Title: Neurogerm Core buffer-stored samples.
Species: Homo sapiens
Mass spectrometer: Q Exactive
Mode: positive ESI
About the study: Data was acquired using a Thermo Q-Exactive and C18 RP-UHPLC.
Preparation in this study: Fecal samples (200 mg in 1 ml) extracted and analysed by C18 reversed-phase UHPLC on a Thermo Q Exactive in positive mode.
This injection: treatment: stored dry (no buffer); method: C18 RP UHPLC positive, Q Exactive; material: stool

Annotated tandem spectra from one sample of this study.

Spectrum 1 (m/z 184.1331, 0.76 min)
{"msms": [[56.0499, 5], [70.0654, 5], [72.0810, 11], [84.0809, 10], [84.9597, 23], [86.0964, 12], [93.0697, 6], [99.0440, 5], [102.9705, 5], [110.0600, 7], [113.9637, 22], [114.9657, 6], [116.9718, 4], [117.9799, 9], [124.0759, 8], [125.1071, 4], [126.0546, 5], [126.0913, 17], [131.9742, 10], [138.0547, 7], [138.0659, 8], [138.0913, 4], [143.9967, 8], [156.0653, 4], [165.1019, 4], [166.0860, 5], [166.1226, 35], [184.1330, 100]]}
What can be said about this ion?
Composition C10H18NO2+; not identified further. Confidence 0.99.
Peaks: 56.0499: C3H6N+; 70.0654: C4H8N+; 72.0810: C4H10N+; 84.0809: C5H10N+; 86.0964: C5H12N+ (C5H6O2 lost); 93.0697: C7H9+ (C3H9NO2 lost); 99.0440: C5H7O2+ (C5H11N lost); 110.0600: C6H8NO+ (C4H10O lost); 124.0759: C7H10NO+ (C3H8O lost); 126.0546: C6H8NO2+ (C4H10 lost); 126.0913: C7H12NO+ (C3H6O lost); 138.0913: C8H12NO+ (C2H6O lost); 166.1226: C10H16NO+ (H2O lost); 184.1330: C10H18NO2+ (precursor)

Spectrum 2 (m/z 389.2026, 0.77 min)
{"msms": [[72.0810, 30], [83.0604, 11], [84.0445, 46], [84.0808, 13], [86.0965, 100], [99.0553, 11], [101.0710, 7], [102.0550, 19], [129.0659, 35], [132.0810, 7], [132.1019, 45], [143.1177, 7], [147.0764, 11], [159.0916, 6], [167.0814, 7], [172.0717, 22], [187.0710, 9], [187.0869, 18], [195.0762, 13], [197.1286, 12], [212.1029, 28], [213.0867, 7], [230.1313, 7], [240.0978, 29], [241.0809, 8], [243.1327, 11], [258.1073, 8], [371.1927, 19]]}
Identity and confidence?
Likely formula C16H28N4O7 ([M+H]+, ion C16H29N4O7+). Class: Carboxylic acids and derivatives. Confidence 0.96.
Peaks: 72.0810: C4H10N+; 83.0604: C4H7N2+; 84.0445: C4H6NO+; 84.0808: C5H10N+; 86.0965: C5H12N+; 99.0553: C4H7N2O+; 101.0710: C4H9N2O+; 102.0550: C4H8NO2+; 129.0659: C5H9N2O2+; 132.0810: C9H10N+; 132.1019: C6H14NO2+; 143.1177: C7H15N2O+; 147.0764: C5H11N2O3+; 159.0916: C10H11N2+; 167.0814: C8H11N2O2+; 172.0717: C6H10N3O3+; 187.0710: C7H11N2O4+; 187.0869: C11H11N2O+; 195.0762: C9H11N2O3+; 197.1286: C10H17N2O2+; 212.1029: C9H14N3O3+; 213.0867: C9H13N2O4+; 240.0978: C10H14N3O4+; 241.0809: C10H13N2O5+; 243.1327: C11H19N2O4+; 258.1073: C10H16N3O5+; 371.1927: C16H27N4O6+ (H2O lost)
Chance of each structure for C16H28N4O7 [M+H]+: Gln-Glu-Leu, CC(C)CC(NC(=O)C(CCC(=O)O)NC(=O)C(N)CCC(N)=O)C(=O)O 0.34; Gln-Glu-Ile, CCC(C)C(NC(=O)C(CCC(=O)O)NC(=O)C(N)CCC(N)=O)C(=O)O 0.09; Glu-Gln-Leu, CC(C)CC(NC(=O)C(CCC(N)=O)NC(=O)C(N)CCC(=O)O)C(=O)O 0.08; something else 0.49

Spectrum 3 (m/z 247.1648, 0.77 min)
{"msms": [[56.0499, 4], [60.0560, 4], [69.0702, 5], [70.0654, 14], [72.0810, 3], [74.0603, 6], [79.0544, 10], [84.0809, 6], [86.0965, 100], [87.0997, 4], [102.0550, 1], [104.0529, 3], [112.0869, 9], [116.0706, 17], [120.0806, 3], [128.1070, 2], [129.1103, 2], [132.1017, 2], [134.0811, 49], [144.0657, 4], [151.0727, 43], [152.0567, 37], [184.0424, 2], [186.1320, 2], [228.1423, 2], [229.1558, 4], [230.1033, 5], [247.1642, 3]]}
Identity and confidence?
Likely formula C11H22N2O4 ([M+H]+, ion C11H23N2O4+). Class: Carboxylic acids and derivatives. Confidence 0.95.
Peaks: 69.0702: C5H9+; 70.0654: C4H8N+; 74.0603: C3H8NO+; 79.0544: C6H7+; 84.0809: C5H10N+; 86.0965: C5H12N+; 116.0706: C5H10NO2+; 134.0811: C5H12NO3+; 247.1642: C11H23N2O4+ (precursor)

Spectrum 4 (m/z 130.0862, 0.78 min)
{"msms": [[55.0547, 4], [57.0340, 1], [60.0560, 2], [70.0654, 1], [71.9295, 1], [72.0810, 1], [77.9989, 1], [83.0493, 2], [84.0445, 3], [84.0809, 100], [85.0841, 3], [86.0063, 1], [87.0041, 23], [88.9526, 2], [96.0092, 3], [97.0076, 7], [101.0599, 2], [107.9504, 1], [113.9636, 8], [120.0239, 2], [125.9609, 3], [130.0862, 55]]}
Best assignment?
Composition C6H12NO2+; not identified further. Class: Carboxylic acids and derivatives. May be an in-source fragment. Confidence 1.00.
Peaks: 84.0809: C5H10N+ (CH2O2 lost); 130.0862: C6H12NO2+ (precursor)

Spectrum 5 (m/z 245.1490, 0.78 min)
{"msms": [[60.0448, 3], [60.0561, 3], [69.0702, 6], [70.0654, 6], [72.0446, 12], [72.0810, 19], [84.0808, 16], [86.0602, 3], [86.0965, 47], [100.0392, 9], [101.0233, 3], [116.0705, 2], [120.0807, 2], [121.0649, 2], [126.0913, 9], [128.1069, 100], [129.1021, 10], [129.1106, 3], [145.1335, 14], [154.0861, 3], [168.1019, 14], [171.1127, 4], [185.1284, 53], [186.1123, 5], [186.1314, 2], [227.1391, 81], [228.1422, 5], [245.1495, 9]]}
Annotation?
Likely formula C11H20N2O4 ([M+H]+, ion C11H21N2O4+). Class: Fatty Acyls. Confidence 0.98.
Peaks: 69.0702: C5H9+; 70.0654: C4H8N+; 72.0446: C3H6NO+; 72.0810: C4H10N+; 84.0808: C5H10N+; 86.0965: C5H12N+; 100.0392: C4H6NO2+; 126.0913: C7H12NO+; 128.1069: C7H14NO+; 129.1021: C6H13N2O+; 145.1335: C7H17N2O+; 168.1019: C9H14NO2+ (C2H7NO2 lost); 185.1284: C9H17N2O2+ (C2H4O2 lost); 186.1123: C9H16NO3+ (C2H5NO lost); 227.1391: C11H19N2O3+ (H2O lost); 245.1495: C11H21N2O4+ (precursor)
Chance of each structure for C11H20N2O4 [M+H]+: CC(=O)NCCCCCNC(=O)CCC(=O)O (in silico) 0.22; something else 0.78

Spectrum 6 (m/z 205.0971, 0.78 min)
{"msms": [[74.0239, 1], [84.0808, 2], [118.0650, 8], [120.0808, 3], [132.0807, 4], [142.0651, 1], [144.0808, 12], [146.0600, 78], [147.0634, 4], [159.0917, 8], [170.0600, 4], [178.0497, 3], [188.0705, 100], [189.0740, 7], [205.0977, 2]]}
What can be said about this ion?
[M+H]+, C11H12N2O2, NC(Cc1c[nH]c2ccccc12)C(=O)O, Tryptophan [level 2] Alternative with the same formula: O=C(O)CNCc1c[nH]c2ccccc12. (Indoles and derivatives).
Peaks: 74.0239: C2H4NO2+; 118.0650: C8H8N+ (C3H5NO2 lost); 132.0807: C9H10N+ (C2H3NO2 lost); 142.0651: C10H8N+ (CH5NO2 lost); 144.0808: C10H10N+ (CH3NO2 lost); 146.0600: C9H8NO+ (C2H5NO lost); 159.0917: C10H11N2+ (CH2O2 lost); 170.0600: C11H8NO+ (H2O + NH3 lost); 188.0705: C11H10NO2+ (NH3 lost); 205.0977: C11H13N2O2+ (precursor)

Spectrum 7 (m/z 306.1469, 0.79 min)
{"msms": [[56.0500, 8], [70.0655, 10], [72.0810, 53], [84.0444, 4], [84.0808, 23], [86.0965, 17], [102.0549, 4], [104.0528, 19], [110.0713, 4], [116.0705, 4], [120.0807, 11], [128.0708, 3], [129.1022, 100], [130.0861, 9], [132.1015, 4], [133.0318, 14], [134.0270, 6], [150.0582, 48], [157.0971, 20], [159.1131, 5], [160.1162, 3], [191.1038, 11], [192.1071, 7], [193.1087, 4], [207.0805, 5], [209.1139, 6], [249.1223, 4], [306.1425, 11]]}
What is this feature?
Likely formula C12H23N3O4S ([M+H]+, ion C12H24N3O4S+). Class: Carboxylic acids and derivatives. Confidence 0.96.
Peaks: 56.0500: C3H6N+; 70.0655: C4H8N+; 72.0810: C4H10N+; 84.0808: C5H10N+; 86.0965: C5H12N+; 102.0549: C4H8NO2+; 104.0528: C4H10NS+; 110.0713: C5H8N3+; 120.0807: C8H10N+; 129.1022: C6H13N2O+; 130.0861: C6H12NO2+; 132.1015: C6H14NO2+; 133.0318: C5H9O2S+; 134.0270: C4H8NO2S+; 150.0582: C5H12NO2S+; 157.0971: C7H13N2O2+; 159.1131: C7H15N2O2+; 207.0805: C7H15N2O3S+ (C5H9NO lost)
Chance of each structure for C12H23N3O4S [M+H]+: Val-Gly-Met, CSCCC(NC(=O)CNC(=O)C(N)C(C)C)C(=O)O 0.23; Gly-Val-Met, CSCCC(NC(=O)C(NC(=O)CN)C(C)C)C(=O)O 0.10; something else 0.67

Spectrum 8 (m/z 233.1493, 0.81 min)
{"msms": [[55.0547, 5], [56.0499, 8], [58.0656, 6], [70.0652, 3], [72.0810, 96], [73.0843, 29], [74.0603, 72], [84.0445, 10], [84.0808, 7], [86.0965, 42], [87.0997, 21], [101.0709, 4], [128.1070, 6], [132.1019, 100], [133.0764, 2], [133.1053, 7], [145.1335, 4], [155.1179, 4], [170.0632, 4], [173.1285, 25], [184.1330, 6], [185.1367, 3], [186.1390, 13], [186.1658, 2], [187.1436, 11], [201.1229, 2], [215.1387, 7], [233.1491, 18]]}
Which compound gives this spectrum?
Likely formula C10H20N2O4 ([M+H]+, ion C10H21N2O4+). Confidence 0.98.
Peaks: 55.0547: C4H7+; 56.0499: C3H6N+; 58.0656: C3H8N+; 72.0810: C4H10N+; 74.0603: C3H8NO+; 84.0445: C4H6NO+; 84.0808: C5H10N+; 86.0965: C5H12N+; 101.0709: C4H9N2O+; 128.1070: C7H14NO+; 132.1019: C6H14NO2+; 145.1335: C7H17N2O+ (C3H4O3 lost); 155.1179: C8H15N2O+ (C2H6O3 lost); 173.1285: C8H17N2O2+ (C2H4O2 lost); 187.1436: C9H19N2O2+ (CH2O2 lost); 215.1387: C10H19N2O3+ (H2O lost); 233.1491: C10H21N2O4+ (precursor)
Chance of each structure for C10H20N2O4 [M+H]+: COC(=O)C(NC(=O)C(N)C(C)O)C(C)C (in silico) 0.23; something else 0.77

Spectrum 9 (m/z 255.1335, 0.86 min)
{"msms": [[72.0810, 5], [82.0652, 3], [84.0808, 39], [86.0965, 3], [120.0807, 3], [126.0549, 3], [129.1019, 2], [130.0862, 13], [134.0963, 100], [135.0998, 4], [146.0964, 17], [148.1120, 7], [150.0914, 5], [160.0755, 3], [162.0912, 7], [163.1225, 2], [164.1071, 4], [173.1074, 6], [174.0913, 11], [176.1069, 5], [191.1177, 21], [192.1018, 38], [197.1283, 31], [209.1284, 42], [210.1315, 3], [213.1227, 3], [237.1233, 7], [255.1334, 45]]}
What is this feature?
Likely formula C12H18N2O4 ([M+H]+, ion C12H19N2O4+). Confidence 0.98.
Peaks: 72.0810: C4H10N+; 84.0808: C5H10N+; 130.0862: C6H12NO2+; 134.0963: C9H12N+; 146.0964: C10H12N+; 148.1120: C10H14N+; 150.0914: C9H12NO+; 162.0912: C10H12NO+ (C2H7NO3 lost); 164.1071: C10H14NO+ (C2H5NO3 lost); 173.1074: C11H13N2+ (CH6O4 lost); 174.0913: C11H12NO+ (CH7NO3 lost); 176.1069: C11H14NO+ (CH5NO3 lost); 191.1177: C11H15N2O+ (CH2O2 + H2O lost); 192.1018: C11H14NO2+ (CH5NO2 lost); 197.1283: C10H17N2O2+ (C2H2O2 lost); 209.1284: C11H17N2O2+ (CH2O2 lost); 237.1233: C12H17N2O3+ (H2O lost); 255.1334: C12H19N2O4+ (precursor)
Chance of each structure for C12H18N2O4 [M+H]+: pyrraline, NC(CCCCn1c(C=O)ccc1CO)C(=O)O 0.09; NC(CCCCn1cccc1C(=O)CO)C(=O)O (in silico) 0.05; something else 0.86

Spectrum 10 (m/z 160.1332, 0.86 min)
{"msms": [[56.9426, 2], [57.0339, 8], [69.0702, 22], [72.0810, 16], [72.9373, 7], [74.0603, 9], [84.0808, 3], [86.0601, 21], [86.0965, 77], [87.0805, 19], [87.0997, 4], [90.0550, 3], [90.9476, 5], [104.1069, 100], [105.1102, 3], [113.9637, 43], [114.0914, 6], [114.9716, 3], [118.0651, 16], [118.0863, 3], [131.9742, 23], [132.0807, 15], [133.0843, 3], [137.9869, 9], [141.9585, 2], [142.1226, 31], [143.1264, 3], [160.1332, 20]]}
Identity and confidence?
Composition C8H18NO2+; not identified further. Confidence 1.00.
Peaks: 57.0339: C3H5O+; 69.0702: C5H9+ (C3H9NO2 lost); 72.0810: C4H10N+ (C4H8O2 lost); 74.0603: C3H8NO+ (C5H10O lost); 86.0601: C4H8NO+ (C4H10O lost); 86.0965: C5H12N+ (C3H6O2 lost); 87.0805: C5H11O+ (C3H7NO lost); 104.1069: C5H14NO+ (C3H4O lost); 114.0914: C6H12NO+ (C2H6O lost); 142.1226: C8H16NO+ (H2O lost); 160.1332: C8H18NO2+ (precursor)

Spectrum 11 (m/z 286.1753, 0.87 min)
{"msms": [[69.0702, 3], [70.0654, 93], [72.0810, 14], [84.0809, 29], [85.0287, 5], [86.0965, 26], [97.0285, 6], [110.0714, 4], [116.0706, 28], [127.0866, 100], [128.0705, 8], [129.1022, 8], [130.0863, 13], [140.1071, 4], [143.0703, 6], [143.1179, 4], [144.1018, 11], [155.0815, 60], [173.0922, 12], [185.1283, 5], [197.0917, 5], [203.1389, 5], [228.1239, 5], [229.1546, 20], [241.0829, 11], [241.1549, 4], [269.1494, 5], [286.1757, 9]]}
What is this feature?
Likely formula C13H23N3O4 ([M+H]+, ion C13H24N3O4+). Confidence 0.96.
Peaks: 70.0654: C4H8N+; 72.0810: C4H10N+; 84.0809: C5H10N+; 85.0287: C4H5O2+; 86.0965: C5H12N+; 97.0285: C5H5O2+; 110.0714: C5H8N3+; 116.0706: C5H10NO2+; 127.0866: C6H11N2O+; 128.0705: C6H10NO2+; 129.1022: C6H13N2O+; 130.0863: C6H12NO2+; 140.1071: C8H14NO+; 143.0703: C7H11O3+; 143.1179: C7H15N2O+; 144.1018: C7H14NO2+; 155.0815: C7H11N2O2+; 173.0922: C7H13N2O3+; 185.1283: C9H17N2O2+; 197.0917: C9H13N2O3+ (C4H11NO lost); 203.1389: C9H19N2O3+ (C4H5NO lost); 228.1239: C11H18NO4+ (C2H6N2 lost); 229.1546: C11H21N2O3+ (C2H3NO lost); 241.1549: C12H21N2O3+ (CH3NO lost); 269.1494: C13H21N2O4+ (NH3 lost); 286.1757: C13H24N3O4+ (precursor)
Chance of each structure for C13H23N3O4 [M+H]+: Gly-Pro-Ile, CCC(C)C(NC(=O)C1CCCN1C(=O)CN)C(=O)O 0.15; Gly-Pro-Leu, CC(C)CC(NC(=O)C1CCCN1C(=O)CN)C(=O)O 0.10; something else 0.75

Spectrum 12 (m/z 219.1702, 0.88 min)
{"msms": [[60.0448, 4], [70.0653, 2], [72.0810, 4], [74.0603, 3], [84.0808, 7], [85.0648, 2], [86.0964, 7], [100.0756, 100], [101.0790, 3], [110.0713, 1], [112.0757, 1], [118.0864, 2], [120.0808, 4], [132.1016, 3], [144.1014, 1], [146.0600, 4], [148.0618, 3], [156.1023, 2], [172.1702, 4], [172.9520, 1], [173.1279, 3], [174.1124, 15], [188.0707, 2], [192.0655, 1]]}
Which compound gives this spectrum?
Composition C10H23N2O3+; not identified further. Confidence 0.99.
Peaks: 72.0810: C4H10N+; 84.0808: C5H10N+; 86.0964: C5H12N+; 100.0756: C5H10NO+; 120.0808: C8H10N+ (C2H13NO3 lost); 174.1124: C8H16NO3+ (C2H7N lost)

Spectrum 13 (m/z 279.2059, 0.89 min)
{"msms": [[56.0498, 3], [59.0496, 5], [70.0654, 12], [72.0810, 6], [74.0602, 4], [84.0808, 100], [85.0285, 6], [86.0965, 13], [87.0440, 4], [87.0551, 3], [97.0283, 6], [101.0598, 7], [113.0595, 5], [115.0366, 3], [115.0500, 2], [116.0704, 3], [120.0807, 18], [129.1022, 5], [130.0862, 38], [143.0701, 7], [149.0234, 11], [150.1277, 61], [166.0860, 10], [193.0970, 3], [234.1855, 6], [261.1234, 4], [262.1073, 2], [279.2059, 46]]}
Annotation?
Composition C16H27N2O2+; not identified further. Class: Carboxylic acids and derivatives. Confidence 0.99.
Peaks: 59.0496: C3H7O+; 70.0654: C4H8N+; 72.0810: C4H10N+; 84.0808: C5H10N+; 85.0285: C4H5O2+; 86.0965: C5H12N+; 87.0440: C4H7O2+; 97.0283: C5H5O2+; 101.0598: C5H9O2+; 113.0595: C6H9O2+; 120.0807: C8H10N+; 129.1022: C6H13N2O+; 130.0862: C6H12NO2+; 150.1277: C10H16N+; 166.0860: C9H12NO2+; 234.1855: C15H24NO+ (CH3NO lost); 279.2059: C16H27N2O2+ (precursor)

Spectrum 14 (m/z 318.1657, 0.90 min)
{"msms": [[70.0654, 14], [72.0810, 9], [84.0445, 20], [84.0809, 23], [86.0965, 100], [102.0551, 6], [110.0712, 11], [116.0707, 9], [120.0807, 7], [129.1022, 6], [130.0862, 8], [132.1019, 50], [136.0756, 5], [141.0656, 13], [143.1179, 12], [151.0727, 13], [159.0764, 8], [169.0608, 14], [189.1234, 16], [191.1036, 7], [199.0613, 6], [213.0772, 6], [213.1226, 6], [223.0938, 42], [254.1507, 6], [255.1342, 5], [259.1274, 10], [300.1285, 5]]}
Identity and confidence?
Likely formula C13H23N3O6 ([M+H]+, ion C13H24N3O6+). Confidence 0.94.
Peaks: 70.0654: C4H8N+; 72.0810: C4H10N+; 84.0445: C4H6NO+; 84.0809: C5H10N+; 86.0965: C5H12N+; 102.0551: C4H8NO2+; 110.0712: C5H8N3+; 116.0707: C5H10NO2+; 120.0807: C8H10N+; 129.1022: C6H13N2O+; 130.0862: C6H12NO2+; 132.1019: C6H14NO2+; 136.0756: C8H10NO+; 141.0656: C6H9N2O2+; 143.1179: C7H15N2O+; 159.0764: C6H11N2O3+; 169.0608: C7H9N2O3+; 189.1234: C8H17N2O3+; 191.1036: C7H15N2O4+; 213.1226: C10H17N2O3+; 223.0938: C10H13N3O3+•; 254.1507: C12H20N3O3+ (CH2O2 + H2O lost); 255.1342: C12H19N2O4+ (CH5NO2 lost); 259.1274: C11H19N2O5+ (C2H5NO lost)

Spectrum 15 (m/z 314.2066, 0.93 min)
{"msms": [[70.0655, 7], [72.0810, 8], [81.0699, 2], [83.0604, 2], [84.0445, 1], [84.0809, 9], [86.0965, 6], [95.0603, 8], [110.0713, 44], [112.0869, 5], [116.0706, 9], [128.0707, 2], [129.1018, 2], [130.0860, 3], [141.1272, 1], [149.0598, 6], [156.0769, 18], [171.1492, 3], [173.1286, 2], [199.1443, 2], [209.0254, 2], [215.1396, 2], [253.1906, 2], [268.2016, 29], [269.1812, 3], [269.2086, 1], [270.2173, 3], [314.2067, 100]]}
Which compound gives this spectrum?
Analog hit: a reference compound | CCCCCCCCC(=O)NC(Cc1c[nH]cn1)C(=O)O | [M+H]+ | delta +18.0106 | +H2O. Ion formula C15H28N3O4+. Reads as water added: a hydrated form, or a less dehydrated ion of the same compound. Treat the relationship as a lead only.
Peaks: 70.0655: C4H8N+; 72.0810: C4H10N+; 81.0699: C6H9+; 83.0604: C4H7N2+; 84.0445: C4H6NO+; 84.0809: C5H10N+; 86.0965: C5H12N+; 95.0603: C5H7N2+; 110.0713: C5H8N3+; 112.0869: C5H10N3+; 116.0706: C5H10NO2+; 129.1018: C6H13N2O+; 141.1272: C9H17O+; 156.0769: C6H10N3O2+; 253.1906: C14H25N2O2+ (CH3NO2 lost); 268.2016: C14H26N3O2+ (CH2O2 lost); 270.2173: C14H28N3O2+ (CO2 lost); 314.2067: C15H28N3O4+ (precursor)

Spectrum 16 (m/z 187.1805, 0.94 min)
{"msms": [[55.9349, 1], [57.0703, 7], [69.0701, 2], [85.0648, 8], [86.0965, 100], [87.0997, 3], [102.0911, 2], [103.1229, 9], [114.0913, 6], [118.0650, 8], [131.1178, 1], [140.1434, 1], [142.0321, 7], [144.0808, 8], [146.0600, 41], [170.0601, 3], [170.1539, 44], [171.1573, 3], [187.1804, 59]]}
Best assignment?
Likely formula C10H22N2O ([M+H]+, ion C10H23N2O+). Class: Carboximidic acids and derivatives. Confidence 0.99.
Peaks: 57.0703: C4H9+; 85.0648: C5H9O+; 86.0965: C5H12N+; 103.1229: C5H15N2+ (C5H8O lost); 114.0913: C6H12NO+ (C4H11N lost); 170.1539: C10H20NO+ (NH3 lost); 187.1804: C10H23N2O+ (precursor)
Chance of each structure for C10H22N2O [M+H]+: C5:0 Cadaverine, CCCCC(=O)NCCCCCN (in silico) 0.08; N-(5-aminopentyl)-3-methylbutanamide, CC(C)CC(=O)NCCCCCN (in silico) 0.04; something else 0.88

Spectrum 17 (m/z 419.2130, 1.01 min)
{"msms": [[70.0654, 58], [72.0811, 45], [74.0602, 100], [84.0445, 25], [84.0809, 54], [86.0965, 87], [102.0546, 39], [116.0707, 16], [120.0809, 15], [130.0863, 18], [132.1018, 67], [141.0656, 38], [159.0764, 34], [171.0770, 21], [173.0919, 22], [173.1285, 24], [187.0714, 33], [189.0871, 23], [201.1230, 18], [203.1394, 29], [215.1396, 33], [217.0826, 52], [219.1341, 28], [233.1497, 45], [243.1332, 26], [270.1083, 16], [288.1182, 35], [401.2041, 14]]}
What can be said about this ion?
Likely formula C17H30N4O8 ([M+H]+, ion C17H31N4O8+). Class: Polypeptides. Confidence 0.96.
Peaks: 70.0654: C4H8N+; 72.0811: C4H10N+; 74.0602: C3H8NO+; 84.0445: C4H6NO+; 84.0809: C5H10N+; 86.0965: C5H12N+; 102.0546: C4H8NO2+; 116.0707: C5H10NO2+; 120.0809: C8H10N+; 130.0863: C6H12NO2+; 132.1018: C6H14NO2+; 141.0656: C6H9N2O2+; 159.0764: C6H11N2O3+; 171.0770: C7H11N2O3+; 173.0919: C7H13N2O3+; 173.1285: C8H17N2O2+; 187.0714: C7H11N2O4+; 189.0871: C7H13N2O4+; 201.1230: C9H17N2O3+; 203.1394: C9H19N2O3+; 215.1396: C10H19N2O3+; 217.0826: C8H13N2O5+; 219.1341: C9H19N2O4+; 233.1497: C10H21N2O4+; 243.1332: C11H19N2O4+; 270.1083: C11H16N3O5+; 288.1182: C11H18N3O6+; 401.2041: C17H29N4O7+ (H2O lost)

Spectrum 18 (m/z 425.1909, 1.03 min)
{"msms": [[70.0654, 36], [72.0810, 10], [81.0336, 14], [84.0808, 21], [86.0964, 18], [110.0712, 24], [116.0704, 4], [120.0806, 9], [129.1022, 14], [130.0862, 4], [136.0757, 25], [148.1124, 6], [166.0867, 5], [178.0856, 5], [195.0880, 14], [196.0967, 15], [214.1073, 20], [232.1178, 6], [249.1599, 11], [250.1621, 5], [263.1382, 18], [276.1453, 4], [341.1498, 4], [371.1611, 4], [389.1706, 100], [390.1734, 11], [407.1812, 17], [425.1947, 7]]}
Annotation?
Likely formula C20H28N2O8 ([M+H]+, ion C20H29N2O8+). Confidence 0.95.
Peaks: 70.0654: C4H8N+; 72.0810: C4H10N+; 81.0336: C5H5O+; 84.0808: C5H10N+; 86.0964: C5H12N+; 116.0704: C5H10NO2+; 120.0806: C8H10N+; 129.1022: C6H13N2O+; 136.0757: C8H10NO+; 148.1124: C10H14N+; 166.0867: C9H12NO2+; 178.0856: C10H12NO2+; 195.0880: C10H13NO3+•; 196.0967: C10H14NO3+; 214.1073: C10H16NO4+; 232.1178: C10H18NO5+; 249.1599: C14H21N2O2+; 263.1382: C14H19N2O3+; 371.1611: C20H23N2O5+ (3 H2O lost); 389.1706: C20H25N2O6+ (2 H2O lost); 407.1812: C20H27N2O7+ (H2O lost); 425.1947: C20H29N2O8+ (precursor)
Chance of each structure for C20H28N2O8 [M+H]+: O=C(O)C(Cc1ccccc1)NC(=O)C1CCCN1CC(=O)C(O)C(O)C(O)CO (in silico) 0.10; O=C(O)C(Cc1ccccc1)NC(=O)C1CCCN1CC1(O)OC(CO)C(O)C1O (in silico) 0.09; something else 0.81

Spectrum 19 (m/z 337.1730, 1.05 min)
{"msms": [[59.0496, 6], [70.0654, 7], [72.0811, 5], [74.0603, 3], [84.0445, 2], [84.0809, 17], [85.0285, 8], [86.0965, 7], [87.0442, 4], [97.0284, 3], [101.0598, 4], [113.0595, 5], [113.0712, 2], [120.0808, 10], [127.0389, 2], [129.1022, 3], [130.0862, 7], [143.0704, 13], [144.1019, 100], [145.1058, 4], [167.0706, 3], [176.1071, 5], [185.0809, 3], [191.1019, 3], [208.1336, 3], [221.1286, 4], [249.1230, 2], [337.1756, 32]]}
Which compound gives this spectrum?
Composition C15H26N2NaO5+; not identified further. Another ion of the same compound would help confirm this. Confidence 0.92.
Peaks: 59.0496: C3H7O+; 70.0654: C4H8N+; 72.0811: C4H10N+; 84.0809: C5H10N+; 85.0285: C4H5O2+; 86.0965: C5H12N+; 113.0595: C6H9O2+; 120.0808: C8H10N+; 130.0862: C6H12NO2+; 143.0704: C7H11O3+; 144.1019: C7H14NO2+; 176.1071: C11H14NO+; 221.1286: C12H17N2O2+; 337.1756: C15H26N2NaO5+ (precursor)

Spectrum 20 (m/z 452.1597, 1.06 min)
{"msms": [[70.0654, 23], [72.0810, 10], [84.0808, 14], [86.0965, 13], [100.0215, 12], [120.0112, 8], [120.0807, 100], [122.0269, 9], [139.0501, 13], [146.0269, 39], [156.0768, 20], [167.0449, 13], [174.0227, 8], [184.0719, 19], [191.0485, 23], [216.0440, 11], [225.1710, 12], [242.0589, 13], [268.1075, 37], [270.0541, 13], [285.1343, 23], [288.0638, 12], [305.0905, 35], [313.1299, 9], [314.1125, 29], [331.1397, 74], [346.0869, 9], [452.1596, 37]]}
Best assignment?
Composition C19H26N5O6S+; not identified further. Confidence 0.92.
Peaks: 70.0654: C4H8N+; 72.0810: C4H10N+; 84.0808: C5H10N+; 86.0965: C5H12N+; 100.0215: C4H6NS+; 120.0112: C3H6NO2S+; 120.0807: C8H10N+; 122.0269: C3H8NO2S+; 139.0501: C6H7N2O2+; 146.0269: C5H8NO2S+; 156.0768: C6H10N3O2+; 167.0449: C7H7N2O3+; 174.0227: C6H8NO3S+; 184.0719: C7H10N3O3+; 225.1710: C11H21N4O+; 313.1299: C16H17N4O3+; 331.1397: C16H19N4O4+; 452.1596: C19H26N5O6S+ (precursor)
